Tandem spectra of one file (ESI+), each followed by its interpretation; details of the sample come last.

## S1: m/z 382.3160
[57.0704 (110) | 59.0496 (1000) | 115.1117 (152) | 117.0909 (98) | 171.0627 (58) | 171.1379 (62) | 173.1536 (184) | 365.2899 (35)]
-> C19H44NO6+; most likely C19H40O6 as [M+NH4]+. No structure assigned. Class: Organooxygen compounds. Confidence 0.98. Retention 5.5 min.
Fragment ions: 57.0704 = C4H9+ | 59.0496 = C3H7O+ | 115.1117 = C7H15O+ | 117.0909 = C6H13O2+ | 171.1379 = C10H19O2+ | 173.1536 = C10H21O2+
Ranked candidates for C19H40O6 [M+NH4]+: 21% 5,8,11,14-tetramethyl-4,7,10,13,16-pentaoxaicosan-2-ol, CCCCOCC(C)OCC(C)OCC(C)OCC(C)OCC(C)O | 10% CCCCOC(C)COC(C)COC(C)COC(C)COC(C)CO | 6% CC(C)COC(C)COC(C)COC(C)COC(C)COC(C)CO | 63% none of these

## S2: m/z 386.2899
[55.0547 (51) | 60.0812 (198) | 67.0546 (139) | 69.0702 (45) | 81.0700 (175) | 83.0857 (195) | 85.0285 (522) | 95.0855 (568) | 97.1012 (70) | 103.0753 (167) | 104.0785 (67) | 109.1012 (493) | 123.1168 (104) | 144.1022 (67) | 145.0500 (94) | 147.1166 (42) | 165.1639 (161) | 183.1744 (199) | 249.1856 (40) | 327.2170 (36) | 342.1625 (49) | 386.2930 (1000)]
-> acylcarnitine; CAR 14:1;O; C21H39NO5; [M+H]+. Retention 5.7 min.
Fragment ions: 55.0547 = C4H7+ | 60.0812 = C3H10N+ | 67.0546 = C5H7+ | 69.0702 = C5H9+ | 81.0700 = C6H9+ | 83.0857 = C6H11+ | 85.0285 = C4H5O2+ | 95.0855 = C7H11+ | 97.1012 = C7H13+ | 103.0753 = C5H11O2+ | 109.1012 = C8H13+ | 123.1168 = C9H15+ | 144.1022 = C7H14NO2+ | 145.0500 = C6H9O4+ | 147.1166 = C11H15+ | 165.1639 = C12H21+ | 183.1744 = C12H23O+ | 327.2170 = C18H31O5+ (loss of C3H9N) | 386.2930 = C21H40NO5+ (precursor)

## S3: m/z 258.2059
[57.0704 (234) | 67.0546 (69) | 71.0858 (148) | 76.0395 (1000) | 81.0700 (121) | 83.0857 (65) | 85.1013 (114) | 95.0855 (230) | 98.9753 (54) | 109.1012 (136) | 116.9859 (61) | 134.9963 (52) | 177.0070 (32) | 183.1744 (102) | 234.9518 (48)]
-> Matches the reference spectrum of N-Lauroylglycine. Formula C14H27NO3, ion [M+H]+, structure CCCCCCCCCCCC(=O)NCC(=O)O. The spectrum does not place double bonds or branches. Retention 5.7 min.
Fragment ions: 57.0704 = C4H9+ | 67.0546 = C5H7+ (loss of C9H21NO3) | 71.0858 = C5H11+ (loss of C9H17NO3) | 76.0395 = C2H6NO2+ (loss of C12H22O) | 81.0700 = C6H9+ (loss of C8H19NO3) | 83.0857 = C6H11+ (loss of C8H17NO3) | 85.1013 = C6H13+ (loss of C8H15NO3) | 95.0855 = C7H11+ (loss of C7H17NO3) | 109.1012 = C8H13+ (loss of C6H15NO3)

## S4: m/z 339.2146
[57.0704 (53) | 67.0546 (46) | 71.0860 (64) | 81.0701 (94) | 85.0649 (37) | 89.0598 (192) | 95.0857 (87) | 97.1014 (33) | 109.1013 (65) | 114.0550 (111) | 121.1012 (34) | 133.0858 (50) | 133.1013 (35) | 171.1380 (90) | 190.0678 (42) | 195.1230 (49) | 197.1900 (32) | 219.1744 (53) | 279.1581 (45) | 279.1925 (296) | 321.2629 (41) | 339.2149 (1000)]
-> C17H32NaO5+; most likely C17H32O5 as [M+Na]+. No structure assigned. Confidence 0.93. Retention 5.8 min.
Fragment ions: 57.0704 = C4H9+ | 67.0546 = C5H7+ | 71.0860 = C5H11+ | 81.0701 = C6H9+ | 85.0649 = C5H9O+ | 95.0857 = C7H11+ | 97.1014 = C7H13+ | 109.1013 = C8H13+ | 121.1012 = C9H13+ | 171.1380 = C10H19O2+ (loss of C7H13NaO3) | 195.1230 = C8H19O5+ (loss of C9H13Na) | 197.1900 = C13H25O+ (loss of C4H7NaO4) | 219.1744 = C15H23O+ (loss of C2H9NaO4) | 279.1925 = C15H28NaO3+ (loss of C2H4O2) | 339.2149 = C17H32NaO5+ (precursor)

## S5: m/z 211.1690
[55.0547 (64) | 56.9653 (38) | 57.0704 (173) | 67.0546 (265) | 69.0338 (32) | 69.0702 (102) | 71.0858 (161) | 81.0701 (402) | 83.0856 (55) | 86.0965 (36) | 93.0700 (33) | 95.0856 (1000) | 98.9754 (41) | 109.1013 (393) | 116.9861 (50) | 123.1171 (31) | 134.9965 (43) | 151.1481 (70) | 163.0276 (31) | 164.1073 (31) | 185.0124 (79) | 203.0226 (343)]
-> Ion formula C13H23O2+; adduct and structure open. Confidence 0.99. Retention 5.9 min.
Fragment ions: 55.0547 = C4H7+ (loss of C9H16O2) | 57.0704 = C4H9+ (loss of C9H14O2) | 67.0546 = C5H7+ (loss of C8H16O2) | 69.0702 = C5H9+ (loss of C8H14O2) | 71.0858 = C5H11+ (loss of C8H12O2) | 81.0701 = C6H9+ (loss of C7H14O2) | 83.0856 = C6H11+ (loss of C7H12O2) | 95.0856 = C7H11+ (loss of C6H12O2) | 109.1013 = C8H13+ (loss of C5H10O2) | 151.1481 = C11H19+ (loss of C2H4O2)

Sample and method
Species: Homo sapiens
Mass spectrometer: Q Exactive
Study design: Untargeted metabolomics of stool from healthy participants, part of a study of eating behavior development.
Method: C18 RP-UHPLC, Q Exactive, positive mode
Material: stool
Extract: ethanol-water (9:1)
Clinical group: healthy
Title: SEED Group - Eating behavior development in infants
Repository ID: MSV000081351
